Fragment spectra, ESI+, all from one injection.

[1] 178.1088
large [over 10%]: [68.0496 [C4H6N+] 69.0449 [C3H5N2+] 88.0216 91.0544 95.0604 [C5H7N2+ (loss of C3H5N3)] 96.0557 [C4H6N3+ (loss of C4H6N2)] 109.0761 [C6H9N2+ (loss of C2H3N3)] 110.0714 [C5H8N3+ (loss of C3H4N2)] 112.0870 [C5H10N3+ (loss of C3H2N2)] 120.0557 [C6H6N3+ (loss of C2H6N2)] 120.0809 132.0809 135.0666 [C6H7N4+ (loss of C2H5N)] 136.0870 [C7H10N3+ (loss of CH2N2)] 137.0822 [C6H9N4+ (loss of C2H3N)] 151.0972 [C7H11N4+ (loss of HCN)] 161.0821 [C8H9N4+ (loss of NH3)] 178.1088 [C8H12N5+ (precursor)]]
small [up to 10%]: [70.0652 [C4H8N+] 94.0653 [C6H8N+ (loss of C2H4N4)] 105.0699 111.0796 111.0917 [C6H11N2+ (loss of C2HN3)] 119.0493 122.0714 [C6H8N3+ (loss of C2H4N2)] 137.0460 138.0900 150.0661]
Annotation: Ion formula C8H12N5+; adduct and structure open. Retention time: 301 s.

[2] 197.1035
large [over 10%]: [56.0498 [C3H6N+] 58.0655 [C3H8N+] 59.0606 [C2H7N2+] 68.0496 [C4H6N+] 69.0449 [C3H5N2+] 70.0653 [C4H8N+] 72.0808 [C4H10N+] 81.0699 [C6H9+] 83.0604 [C4H7N2+] 84.0445 [C4H6NO+] 84.0808 [C5H10N+] 86.0601 [C4H8NO+] 86.0965 [C5H12N+] 95.0602 [C5H7N2+] 95.0856 97.0760 [C5H9N2+] 98.0601 [C5H8NO+ (loss of C3H5N3O)] 98.0714 [C4H8N3+ (loss of C4H5NO2)] 110.0713 [C5H8N3+ (loss of C3H5NO2)] 111.0914 [C6H11N2+ (loss of C2H2N2O2)] 112.0870 [C5H10N3+ (loss of C3H3NO2)] 113.0823 [C4H9N4+ (loss of C4H4O2)] 124.0868 [C6H10N3+ (loss of C2H3NO2)] 134.0710 [C7H8N3+ (loss of CH5NO2)] 137.0821 [C6H9N4+ (loss of C2H4O2)] 151.0978 [C7H11N4+ (loss of CH2O2)] 155.0929 [C6H11N4O+ (loss of C2H2O)] 179.0932 [C8H11N4O+ (loss of H2O)]]
Annotation: Tentative composition C8H13N4O2+. Retention time: 302 s.

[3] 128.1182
large [over 10%]: [55.0546 [C4H7+ (loss of C2H7N3)] 70.0652 [C4H8N+ (loss of C2H6N2)] 82.0652 [C5H8N+ (loss of CH6N2)] 100.0758 111.0917 [C6H11N2+ (loss of NH3)] 128.1184 [C6H14N3+ (precursor)]]
small [up to 10%]: [56.0498 57.0450 [C2H5N2+ (loss of C4H9N)] 58.0654 [C3H8N+ (loss of C3H6N2)] 59.0606 [C2H7N2+ (loss of C4H7N)] 68.0497 72.0445 72.0809 83.0604 84.0809 85.0397 85.0761 [C4H9N2+ (loss of C2H5N)] 86.0601 86.0713 111.0552]
Annotation: Ion formula C6H14N3+; adduct and structure open. Retention time: 318 s.

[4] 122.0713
large [over 10%]: [81.0448 [C4H5N2+ (loss of C2H3N)] 95.0604 [C5H7N2+ (loss of HCN)] 122.0713 [C6H8N3+ (precursor)]]
small [up to 10%]: [54.0342 [C3H4N+ (loss of C3H4N2)] 56.0499 68.0496 [C4H6N+ (loss of C2H2N2)] 70.0653 80.0495 [C5H6N+ (loss of CH2N2)] 82.0526 93.0448 [C5H5N2+ (loss of CH3N)] 94.0651 96.0444 105.0447 [C6H5N2+ (loss of NH3)] 105.0700 107.0479 107.0731]
Annotation: Ion formula C6H8N3+; adduct and structure open. Retention time: 316 s.

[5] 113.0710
large [over 10%]: [54.0342 [C3H4N+ (loss of C2H5NO)] 69.0336 [C4H5O+ (loss of CH4N2)] 70.0289 [C3H4NO+ (loss of C2H5N)] 70.0653 [C4H8N+ (loss of HNCO)] 81.0448 [C4H5N2+ (loss of CH4O)] 83.0604 [C4H7N2+ (loss of CH2O)] 96.0080 96.0808 113.0709 [C5H9N2O+ (precursor)]]
small [up to 10%]: [53.0026 56.0498 [C3H6N+ (loss of C2H3NO)] 58.0654 [C3H8N+ (loss of C2HNO)] 59.0607 60.0447 [C2H6NO+ (loss of C3H3N)] 68.0497 [C4H6N+ (loss of CH3NO)] 71.0606 [C3H7N2+ (loss of C2H2O)] 71.0685 72.0446 72.0808 85.0761 86.0599 95.0241 95.0603 [C5H7N2+ (loss of H2O)] 96.0444]
Annotation: Ion formula C5H9N2O+; adduct and structure open. Retention time: 302 s.

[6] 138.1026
large [over 10%]: [56.0498 [C3H6N+ (loss of C4H6N2)] 95.0605 [C5H7N2+ (loss of C2H5N)] 97.0761 [C5H9N2+ (loss of C2H3N)] 121.0761 [C7H9N2+ (loss of NH3)] 138.1026 [C7H12N3+ (precursor)]]
small [up to 10%]: [54.0342 [C3H4N+ (loss of C4H8N2)] 58.0654 [C3H8N+ (loss of C4H4N2)] 68.0497 [C4H6N+ (loss of C3H6N2)] 69.0448 [C3H5N2+ (loss of C4H7N)] 70.0653 [C4H8N+ (loss of C3H4N2)] 79.0542 [C6H7+ (loss of CH5N3)] 80.0496 [C5H6N+ (loss of C2H6N2)] 81.0447 [C4H5N2+ (loss of C3H7N)] 82.0524 82.0651 [C5H8N+ (loss of C2H4N2)] 83.0604 [C4H7N2+ (loss of C3H5N)] 94.0652 [C6H8N+ (loss of CH4N2)] 96.0443 96.0556 [C4H6N3+ (loss of C3H6)] 96.0681 96.0808 [C6H10N+ (loss of CH2N2)] 97.0399 108.0556 [C5H6N3+ (loss of C2H6)] 110.0601 110.0713 [C5H8N3+ (loss of C2H4)] 111.0382 111.0554 111.0917 [C6H11N2+ (loss of HCN)]]
Annotation: Ion formula C7H12N3+; adduct and structure open. Retention time: 314 s.

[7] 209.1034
large [over 10%]: [56.0498 [C3H6N+] 70.0653 [C4H8N+] 81.0448 [C4H5N2+] 81.0699 [C6H9+] 82.0652 [C5H8N+] 83.0605 [C4H7N2+] 84.0446 [C4H6NO+] 95.0604 [C5H7N2+] 97.0761 [C5H9N2+] 98.0602 [C5H8NO+] 98.0712 [C4H8N3+] 109.0761 [C6H9N2+] 110.0714 [C5H8N3+ (loss of C4H5NO2)] 111.0555 [C5H7N2O+ (loss of C4H6N2O)] 111.0918 [C6H11N2+ (loss of C3H2N2O2)] 117.9595 122.0714 [C6H8N3+ (loss of C3H5NO2)] 123.0796 136.0872 [C7H10N3+ (loss of C2H3NO2)] 138.1026 [C7H12N3+ (loss of C2HNO2)] 139.0868 [C7H11N2O+ (loss of C2H2N2O)] 150.1026 [C8H12N3+ (loss of CHNO2)] 163.0979 [C8H11N4+ (loss of CH2O2)] 164.0166 164.0823 [C8H10N3O+ (loss of CH3NO)] 167.0939 181.0949 209.1038 [C9H13N4O2+ (precursor)]]
Annotation: Ion formula C9H13N4O2+; adduct and structure open. Retention time: 311 s.
Possible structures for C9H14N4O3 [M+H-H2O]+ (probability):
Carnosine, NCCC(=O)NC(Cc1cnc[nH]1)C(=O)O (0.22)
none of these (0.78)

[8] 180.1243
large [over 10%]: [56.0134 56.0499 [C3H6N+] 68.0496 [C4H6N+] 69.0448 [C3H5N2+] 70.0652 [C4H8N+] 72.0808 [C4H10N+] 80.0496 [C5H6N+] 81.0448 [C4H5N2+ (loss of C4H9N3)] 83.0604 [C4H7N2+ (loss of C4H7N3)] 94.0653 [C6H8N+ (loss of C2H6N4)] 95.0605 [C5H7N2+ (loss of C3H7N3)] 97.0761 [C5H9N2+ (loss of C3H5N3)] 98.0715 [C4H8N3+ (loss of C4H6N2)] 110.0716 [C5H8N3+ (loss of C3H6N2)] 111.0918 [C6H11N2+ (loss of C2H3N3)] 112.0870 [C5H10N3+ (loss of C3H4N2)] 120.0808 121.0764 [C7H9N2+ (loss of CH5N3)] 122.0714 [C6H8N3+ (loss of C2H6N2)] 134.0713 [C7H8N3+ (loss of CH6N2)] 136.0871 [C7H10N3+ (loss of CH4N2)] 137.0821 [C6H9N4+ (loss of C2H5N)] 138.0863 138.1023 [C7H12N3+ (loss of CH2N2)] 139.0978 [C6H11N4+ (loss of C2H3N)] 153.1129 [C7H13N4+ (loss of HCN)] 163.0973 [C8H11N4+ (loss of NH3)] 180.1247 [C8H14N5+ (precursor)]]
Annotation: Ion formula C8H14N5+; adduct and structure open. Retention time: 314 s.

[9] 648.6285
large [over 10%]: [82.0653 [C5H8N+] 262.2537 [C18H32N+] 264.2688 [C18H34N+]]
small [up to 10%]: [55.0546 [C4H7+] 56.0499 [C3H6N+] 57.0702 60.0448 67.0543 [C5H7+] 69.0700 79.0542 [C6H7+] 81.0700 [C6H9+] 83.0854 91.0545 93.0699 95.0732 95.0854 [C7H11+] 96.0808 107.0856 109.1008 121.1007 252.2691 [C17H34N+] 280.2640 282.2800 [C18H36NO+] 612.6103 630.6168 [C42H80NO2+ (loss of H2O)]]
Annotation: Level 3: Cer 18:1;O2/24:1 | C42H81NO3 | [M+H]+. Retention time: 313 s.

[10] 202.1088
large [over 10%]: [93.0448 [C5H5N2+] 120.0557 [C6H6N3+ (loss of C4H6N2)] 134.0713 [C7H8N3+ (loss of C3H4N2)] 161.0822 [C8H9N4+ (loss of C2H3N)] 162.0900 [C8H10N4+•] 175.0978 [C9H11N4+ (loss of HCN)] 179.0929 202.1088 [C10H12N5+ (precursor)]]
small [up to 10%]: [56.0498 66.0339 67.0291 68.0496 [C4H6N+] 79.0291 [C4H3N2+] 81.0448 [C4H5N2+] 83.0603 86.0963 92.0494 95.0605 [C5H7N2+] 96.0443 105.0701 107.0603 [C6H7N2+ (loss of C4H5N3)] 119.0604 [C7H7N2+ (loss of C3H5N3)] 121.0635 122.0714 [C6H8N3+ (loss of C4H4N2)] 132.0558 144.0551 148.0869 160.0867 [C9H10N3+ (loss of CH2N2)]]
Annotation: Ion formula C10H12N5+; adduct and structure open. Retention time: 315 s.

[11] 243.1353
large [over 10%]: [56.0499 [C3H6N+] 70.0654 [C4H8N+] 84.0446 86.0965 95.0605 [C5H7N2+] 120.0556 [C6H6N3+] 134.0715 [C7H8N3+] 161.0824 [C8H9N4+ (loss of C4H6N2)] 163.0981 [C8H11N4+ (loss of C4H4N2)] 175.0982 [C9H11N4+ (loss of C3H4N2)] 197.1289 202.1092 [C10H12N5+ (loss of C2H3N)] 220.1196 243.1364 [C12H15N6+ (precursor)]]
small [up to 10%]: [68.0497 [C4H6N+] 81.0448 [C4H5N2+] 97.0761 [C5H9N2+] 107.0605 [C6H7N2+] 110.0715 [C5H8N3+] 122.0713 [C6H8N3+] 127.0499 160.0876 [C9H10N3+ (loss of C3H5N3)] 179.0929 185.0818 [C10H9N4+ (loss of C2H6N2)] 201.1134 [C11H13N4+ (loss of CH2N2)] 203.1169 216.1241 [C11H14N5+ (loss of HCN)] 226.1091 [C12H12N5+ (loss of NH3)]]
Annotation: Ion formula C12H15N6+; adduct and structure open. Another ion of the same compound would help confirm this. Retention time: 309 s.

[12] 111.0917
large [over 10%]: [70.0652 [C4H8N+ (loss of C2H3N)] 111.0917 [C6H11N2+ (precursor)]]
small [up to 10%]: [56.0498 [C3H6N+ (loss of C3H5N)] 67.0540 68.0496 [C4H6N+ (loss of C2H5N)] 69.0448 [C3H5N2+ (loss of C3H6)] 69.0530 70.0288 71.0730 78.9991 82.0527 82.0650 83.0604 [C4H7N2+ (loss of C2H4)] 84.0808 [C5H10N+ (loss of HCN)] 88.0042 93.0450 94.0652 [C6H8N+ (loss of NH3)] 96.0556 96.0683 97.0096]
Annotation: Ion formula C6H11N2+; adduct and structure open. Retention time: 301 s.

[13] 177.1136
large [over 10%]: [54.0342 [C3H4N+] 68.0496 [C4H6N+] 95.0604 [C5H7N2+ (loss of C4H6N2)] 97.0761 [C5H9N2+ (loss of C4H4N2)] 109.0762 [C6H9N2+ (loss of C3H4N2)] 122.0713 [C6H8N3+ (loss of C3H5N)] 134.0714 [C7H8N3+ (loss of C2H5N)] 136.0872 [C7H10N3+ (loss of C2H3N)] 137.0948 [C7H11N3+•] 150.1025 [C8H12N3+ (loss of HCN)] 160.0872 [C9H10N3+ (loss of NH3)] 177.1137 [C9H13N4+ (precursor)]]
small [up to 10%]: [56.0498 [C3H6N+] 81.0448 [C4H5N2+ (loss of C5H8N2)] 82.0652 [C5H8N+ (loss of C4H5N3)] 83.0604 [C4H7N2+ (loss of C5H6N2)] 93.0450 [C5H5N2+ (loss of C4H8N2)] 94.0652 [C6H8N+ (loss of C3H5N3)] 96.0685 107.0604 [C6H7N2+ (loss of C3H6N2)] 108.0558 [C5H6N3+ (loss of C4H7N)] 110.0718 [C5H8N3+ (loss of C4H5N)] 111.0915 [C6H11N2+ (loss of C3H2N2)] 119.0604 [C7H7N2+ (loss of C2H6N2)] 133.0762 [C8H9N2+ (loss of CH4N2)] 135.0665 [C6H7N4+ (loss of C3H6)] 135.0914 [C8H11N2+ (loss of CH2N2)] 162.0898 [C8H10N4+•]]
Annotation: Ion formula C9H13N4+; adduct and structure open. Retention time: 305 s.

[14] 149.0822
large [over 10%]: [67.0292 [C3H3N2+ (loss of C4H6N2)] 81.0448 [C4H5N2+ (loss of C3H4N2)] 108.0558 [C5H6N3+ (loss of C2H3N)] 122.0713 [C6H8N3+ (loss of HCN)] 149.0821 [C7H9N4+ (precursor)]]
small [up to 10%]: [54.0342 [C3H4N+ (loss of C4H5N3)] 65.0387 [C5H5+ (loss of C2H4N4)] 66.0339 [C4H4N+ (loss of C3H5N3)] 68.0496 [C4H6N+ (loss of C3H3N3)] 69.0448 79.0290 [C4H3N2+ (loss of C3H6N2)] 80.0495 [C5H6N+ (loss of C2H3N3)] 82.0525 83.0603 93.0447 93.0697 95.0605 [C5H7N2+ (loss of C2H2N2)] 105.0448 106.0400 [C5H4N3+ (loss of C2H5N)] 106.0731 107.0605 [C6H7N2+ (loss of CH2N2)] 108.0683 [C6H8N2+•] 109.0638 121.0287 121.0396 121.0762 132.0559 [C7H6N3+ (loss of NH3)] 140.0819]
Annotation: Ion formula C7H9N4+; adduct and structure open. Retention time: 322 s.

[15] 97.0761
large [over 10%]: [56.0498 [C3H6N+ (loss of C2H3N)] 70.0652 [C4H8N+ (loss of HCN)] 97.0761 [C5H9N2+ (precursor)]]
small [up to 10%]: [53.0389 54.0342 [C3H4N+ (loss of C2H5N)] 57.0576 68.0496 [C4H6N+ (loss of CH3N)] 69.0449 [C3H5N2+ (loss of C2H4)] 80.0495 [C5H6N+ (loss of NH3)] 82.0526]
Annotation: Ion formula C5H9N2+; adduct and structure open. Retention time: 308 s.

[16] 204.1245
large [over 10%]: [56.0498 [C3H6N+] 68.0497 [C4H6N+] 81.0448 [C4H5N2+] 84.0444 85.0284 95.0604 [C5H7N2+] 110.0714 [C5H8N3+ (loss of C5H6N2)] 120.0557 [C6H6N3+ (loss of C4H8N2)] 121.0759 [C7H9N2+ (loss of C3H5N3)] 122.0714 [C6H8N3+ (loss of C4H6N2)] 124.0869 [C6H10N3+ (loss of C4H4N2)] 126.0550 136.0869 [C7H10N3+ (loss of C3H4N2)] 138.0550 146.0709 [C8H8N3+ (loss of C2H6N2)] 161.0824 [C8H9N4+ (loss of C2H5N)] 162.1028 [C9H12N3+ (loss of CH2N2)] 163.0979 [C8H11N4+ (loss of C2H3N)] 164.1057 [C8H12N4+•] 177.1133 187.0979 [C10H11N4+ (loss of NH3)] 204.1244 [C10H14N5+ (precursor)]]
small [up to 10%]: [83.0604 [C4H7N2+] 96.0447 97.0760 [C5H9N2+] 98.0712 [C4H8N3+] 111.0792 149.0825 [C7H9N4+ (loss of C3H5N)]]
Annotation: Ion formula C10H14N5+; adduct and structure open. Retention time: 315 s.

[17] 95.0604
large [over 10%]: [54.0342 [C3H4N+ (loss of C2H3N)] 68.0496 [C4H6N+ (loss of HCN)] 95.0604 [C5H7N2+ (precursor)]]
small [up to 10%]: [55.0295 55.0420 55.0545 66.0340 [C4H4N+ (loss of CH3N)] 67.0292 [C3H3N2+ (loss of C2H4)] 67.0419 67.0544 78.0340 [C5H4N+ (loss of NH3)]]
Annotation: Ion formula C5H7N2+; adduct and structure open. Likely class: Organonitrogen compounds. Retention time: 307 s.

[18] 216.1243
large [over 10%]: [81.0447 [C4H5N2+] 107.0603 [C6H7N2+] 134.0713 [C7H8N3+ (loss of C4H6N2)] 136.0868 [C7H10N3+ (loss of C4H4N2)] 148.0870 [C8H10N3+ (loss of C3H4N2)] 175.0980 [C9H11N4+ (loss of C2H3N)] 176.1055 [C9H12N4+•] 189.1131 [C10H13N4+ (loss of HCN)] 216.1248 [C11H14N5+ (precursor)]]
small [up to 10%]: [54.0343 [C3H4N+] 56.0498 [C3H6N+] 66.0340 [C4H4N+] 68.0496 [C4H6N+] 72.0809 [C4H10N+] 80.0494 [C5H6N+] 86.0964 93.0449 [C5H5N2+] 95.0606 [C5H7N2+] 97.0762 [C5H9N2+] 120.0558 [C6H6N3+ (loss of C5H8N2)] 121.0761 [C7H9N2+ (loss of C4H5N3)] 122.0713 [C6H8N3+ (loss of C5H6N2)] 133.0762 [C8H9N2+ (loss of C3H5N3)] 158.0720 [C9H8N3+ (loss of C2H6N2)] 161.0825 [C8H9N4+ (loss of C3H5N)] 173.0827 [C9H9N4+ (loss of C2H5N)] 174.1027 [C10H12N3+ (loss of CH2N2)] 199.0990]
Annotation: Ion formula C11H14N5+; adduct and structure open. Retention time: 316 s.

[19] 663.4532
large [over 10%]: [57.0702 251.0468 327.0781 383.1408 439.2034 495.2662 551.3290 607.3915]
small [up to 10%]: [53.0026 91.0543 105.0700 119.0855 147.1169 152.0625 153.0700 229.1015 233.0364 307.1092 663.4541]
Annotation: Unassigned. Retention time: 303 s.

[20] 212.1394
large [over 10%]: [54.0343 [C3H4N+] 69.0448 [C3H5N2+] 69.0701 [C5H9+] 70.0653 [C4H8N+] 81.0448 [C4H5N2+] 86.0965 [C5H12N+] 98.0713 [C4H8N3+] 125.0710 [C6H9N2O+ (loss of C4H9NO)] 125.1075 [C7H13N2+ (loss of C3H5NO2)] 166.1341 [C9H16N3+ (loss of CH2O2)] 195.0767 212.1395 [C10H18N3O2+ (precursor)]]
small [up to 10%]: [56.0497 [C3H6N+] 72.0807 [C4H10N+] 84.0445 84.0807 [C5H10N+] 97.0649 [C6H9O+] 98.0600 [C5H8NO+] 112.0501 114.0665 [C4H8N3O+ (loss of C6H10O)] 132.1015 [C6H14NO2+ (loss of C4H4N2)] 144.0557 153.0656 167.0814 [C8H11N2O2+ (loss of C2H7N)] 171.0667 171.1127 [C8H15N2O2+ (loss of C2H3N)] 172.0743 185.0823]
Annotation: Ion C10H18N3O2+, likely [M+H]+ of C10H17N3O2; structure open. Retention time: 309 s.

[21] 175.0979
large [over 10%]: [60.0559 70.0652 [C4H8N+] 83.0604 [C4H7N2+ (loss of C5H4N2)] 93.0448 [C5H5N2+ (loss of C4H6N2)] 95.0604 [C5H7N2+ (loss of C4H4N2)] 107.0604 [C6H7N2+ (loss of C3H4N2)] 112.0758 116.0706 134.0713 [C7H8N3+ (loss of C2H3N)] 135.0792 [C7H9N3+•] 148.0869 [C8H10N3+ (loss of HCN)] 175.0982 [C9H11N4+ (precursor)]]
small [up to 10%]: [54.0342 [C3H4N+] 56.0498 [C3H6N+] 66.0340 [C4H4N+] 72.0807 80.0496 [C5H6N+ (loss of C4H5N3)] 81.0447 [C4H5N2+ (loss of C5H6N2)] 84.0809 88.0216 108.0681 120.0556 [C6H6N3+ (loss of C3H5N)] 121.0762 [C7H9N2+ (loss of C2H2N2)] 122.0718 [C6H8N3+ (loss of C3H3N)] 130.0652 130.0976 133.0761 [C8H9N2+ (loss of CH2N2)] 158.0715 [C9H8N3+ (loss of NH3)]]
Annotation: Ion formula C9H11N4+; adduct and structure open. Retention time: 318 s.

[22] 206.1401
large [over 10%]: [56.0499 [C3H6N+] 68.0496 [C4H6N+] 70.0652 [C4H8N+] 81.0448 [C4H5N2+] 83.0604 [C4H7N2+] 95.0605 [C5H7N2+] 97.0762 [C5H9N2+] 98.0712 [C4H8N3+] 107.0603 [C6H7N2+ (loss of C4H9N3)] 109.0761 [C6H9N2+ (loss of C4H7N3)] 110.0714 [C5H8N3+ (loss of C5H8N2)] 112.0870 [C5H10N3+ (loss of C5H6N2)] 116.0530 121.0650 122.0714 [C6H8N3+ (loss of C4H8N2)] 123.0916 [C7H11N2+ (loss of C3H5N3)] 124.0870 [C6H10N3+ (loss of C4H6N2)] 136.0870 [C7H10N3+ (loss of C3H6N2)] 137.0823 [C6H9N4+ (loss of C4H7N)] 138.1024 [C7H12N3+ (loss of C3H4N2)] 148.0868 [C8H10N3+ (loss of C2H6N2)] 149.0822 [C7H9N4+ (loss of C3H7N)] 163.0976 [C8H11N4+ (loss of C2H5N)] 164.0932 [C7H10N5+ (loss of C3H6)] 164.1174 [C9H14N3+ (loss of CH2N2)] 165.1135 [C8H13N4+ (loss of C2H3N)] 189.1139 [C10H13N4+ (loss of NH3)] 206.1402 [C10H16N5+ (precursor)]]
Annotation: Tentative composition C10H16N5+. Retention time: 311 s.

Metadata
Species: Mus musculus
Acquired on: Q Exactive
Setting: jejunum
Material: small intestine tissue
Health: Chagas disease
Treatment: Trypanosoma cruzi infection
Distance from anus: 25 cm
Method: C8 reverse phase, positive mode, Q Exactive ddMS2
Time: 89 days post infection
Data set: Mice GIMap Small-Intestine Positive
MassIVE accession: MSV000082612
